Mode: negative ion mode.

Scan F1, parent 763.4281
57.0346 <25> (C3H5O-) / 59.0139 <275> (C2H3O2-) / 71.0138 <258> (C3H3O2-) / 75.0087 <171> (C2H3O3-) / 83.0138 <34> (C4H3O2-) / 85.0295 <182> (C4H5O2-) / 87.0088 <34> (C3H3O3-) / 89.0244 <173> (C3H5O3-) / 95.0138 <42> (C5H3O2-) / 99.0087 <184> (C4H3O3-) / 101.0244 <38> (C4H5O3-) / 113.0245 <137> (C5H5O3-) / 131.0349 <26> (C5H7O4-) / 157.0141 <31> (C6H5O5-) / 391.3010 <41> / 407.3322 <57> / 455.3535 <24> (C30H47O3-) / 763.4285 <999> (precursor)
What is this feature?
Level 2: Momordin Ic | C41H64O13 | [M-H]- | C12CCC3(C)C(CC=C4C5CC(C)(C)CCC5(C(=O)O)CCC43C)C1(C)CCC(OC1OC(C(=O)O)C(O)C(OC3OCC(O)C(O)C3O)C1O)C2(C)C Regioisomers cannot be ruled out by MS2. Energy setting: 27.5.

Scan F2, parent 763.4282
55.0189 <19> (C3H3O-) / 57.0346 <50> (C3H5O-) / 59.0139 <173> (C2H3O2-) / 71.0138 <208> (C3H3O2-) / 72.9932 <18> (C2HO3-) / 75.0087 <170> (C2H3O3-) / 83.0138 <29> (C4H3O2-) / 85.0295 <292> (C4H5O2-) / 87.0087 <21> (C3H3O3-) / 89.0244 <113> (C3H5O3-) / 95.0138 <48> (C5H3O2-) / 99.0088 <170> (C4H3O3-) / 113.0245 <205> (C5H5O3-) / 157.0141 <28> (C6H5O5-) / 391.3011 <51> / 407.3328 <59> / 435.3265 <19> / 763.4282 <999> (precursor)
What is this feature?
Putatively Momordin Ic (C41H64O13, [M-H]-): CC1(C)CCC2(C(=O)O)CCC3(C)C(=CCC4C5(C)CCC(OC6OC(C(=O)O)C(O)C(OC7OCC(O)C(O)C7O)C6O)C(C)(C)C5CCC43C)C2C1 No standard was run, so an isomer is possible. Energy setting: 27.5.

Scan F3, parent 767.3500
59.0139 <999> (C2H3O2-) / 71.0139 <164> (C3H3O2-) / 73.0293 <64> (C3H5O2-) / 85.0295 <68> (C4H5O2-) / 87.0087 <61> (C3H3O3-) / 89.0245 <133> (C3H5O3-) / 99.0089 <187> (C4H3O3-) / 101.0244 <111> (C4H5O3-) / 113.0248 <111> (C5H5O3-) / 153.0916 <101> (C9H13O2-) / 161.0975 <93> (C11H13O-) / 187.1130 <71> (C13H15O-) / 205.1233 <170> (C13H17O2-) / 207.1031 <51> (C12H15O3-) / 223.1344 <253> (C13H19O3-) / 267.1231 <50> (C14H19O5-) / 517.2293 <216> (C24H37O12-) / 767.3501 <957> (precursor)
Identity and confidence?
Composition C38H55O16-; not identified further. Energy setting: 27.5.

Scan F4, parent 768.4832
57.0345 <59> (C3H5O-) / 61.9884 <53> / 78.9589 <360> (O3P-) / 92.1167 <94> / 113.0973 <229> (C7H13O-) / 140.0121 <74> (C2H7NO4P-) / 152.9952 <45> (C3H6O5P-) / 171.1026 <44> (C9H15O3-) / 195.1399 <293> / 196.0369 <39> / 275.2016 <42> (C18H27O2-) / 277.2162 <254> (C18H29O2-) / 279.2326 <204> (C18H31O2-) / 293.2125 <999> (C18H29O3-) / 294.2166 <47> / 295.2282 <789> (C18H31O3-) / 457.1424 <41> / 768.4836 <948> (precursor)
Identity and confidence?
C41H71NO10P-; most likely C41H72NO10P as [M-H]-. No structure assigned. Class: Glycerophospholipids. Energy setting: 27.5.
Ranked candidates for C41H72NO10P [M-H]-: CCCCCC1OC1CC=CCCCCCCCC(=O)OC(COC(=O)CCCCCCCCc1oc(CCC)c(C)c1C)COP(=O)(O)OCCN (12%); CCCCCC1OC1CC=CCCCCCCCC(=O)OCC(COP(=O)(O)OCCN)OC(=O)CCCCCCCCc1oc(CCC)c(C)c1C (8%); none of these (80%)

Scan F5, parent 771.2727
59.0139 <182> (C2H3O2-) / 71.0139 <38> / 73.0296 <28> / 101.0244 <41> (C4H5O3-) / 108.0217 <382> (C6H4O2-•) / 123.0452 <165> (C7H7O2-) / 152.0116 <872> (C7H4O4-•) / 167.0350 <999> (C8H7O4-) / 263.1497 <24> / 349.1652 <39> / 415.1985 <99> (C20H31O9-) / 457.2076 <24> / 727.2858 <30>
What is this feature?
Composition C35H47O19-; not identified further. Energy setting: 27.5.

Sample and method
Study organism: Glycine max
MS platform: Q Exactive
Title: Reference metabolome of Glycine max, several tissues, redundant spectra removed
